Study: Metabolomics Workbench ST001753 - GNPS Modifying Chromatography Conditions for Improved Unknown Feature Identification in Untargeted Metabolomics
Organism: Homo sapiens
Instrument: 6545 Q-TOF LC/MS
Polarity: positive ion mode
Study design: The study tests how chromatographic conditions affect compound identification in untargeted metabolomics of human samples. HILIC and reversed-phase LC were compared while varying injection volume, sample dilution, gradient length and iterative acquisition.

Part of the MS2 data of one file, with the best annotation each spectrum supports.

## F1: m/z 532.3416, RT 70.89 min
60.0808 37
86.0968 71 C5H12N+
104.1068 999 C5H14NO+
105.1122 33
163.1094 21
184.0723 659 C5H15NO4P+
325.1483 22
337.2682 21
487.2777 20
503.3302 40
514.3247 95
532.3402 419 C27H51NO7P+ (precursor)
Which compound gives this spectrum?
lysophosphatidylcholine; LPC 19:3; C27H50NO7P; [M+H]+.

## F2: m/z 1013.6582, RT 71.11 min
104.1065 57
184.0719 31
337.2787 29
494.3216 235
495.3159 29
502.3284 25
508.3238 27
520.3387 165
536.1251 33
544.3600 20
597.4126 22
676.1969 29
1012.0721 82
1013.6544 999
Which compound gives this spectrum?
No confident match or formula.

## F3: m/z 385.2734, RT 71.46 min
55.0546 340 C4H7+
67.0547 607 C5H7+
79.0548 766 C6H7+
81.0699 479 C6H9+
91.0542 679 C7H7+
93.0701 999 C7H9+
95.0854 543 C7H11+
105.0691 542 C8H9+
107.0848 356 C8H11+
117.0700 317 C9H9+
119.0856 401 C9H11+
129.0695 293 C10H9+
131.0849 468 C10H11+
385.2752 364 C25H37O3+ (precursor)
Best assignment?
The ion is C25H37O3+.

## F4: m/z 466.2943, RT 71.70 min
44.0503 999 C2H6N+
62.0601 83 C2H8NO+
69.0698 51 C5H9+
86.0956 63 C5H12N+
96.0894 51
97.1003 67 C7H13+
104.1070 280 C5H14NO+
139.1092 48
155.0087 116
156.9164 44
181.0257 62 C5H10O5P+
184.0731 92 C5H15NO4P+
325.2722 864 C20H37O3+
448.2660 43
What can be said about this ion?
Precursor ion composition C22H45NO7P+; no structure assigned.

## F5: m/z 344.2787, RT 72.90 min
43.0556 241
57.0692 299 C4H9+
60.0441 248 C2H6NO+
86.0958 289 C5H12N+
88.0393 328 C3H6NO2+
88.0750 108 C4H10NO+
95.0859 292 C7H11+
104.1060 225 C5H14NO+
106.0500 999 C3H8NO3+
237.9907 811
238.9940 144
252.9542 210
282.0204 160
312.0283 408
Identity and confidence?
The ion is C19H38NO4+. Class: Carboxylic acids and derivatives.
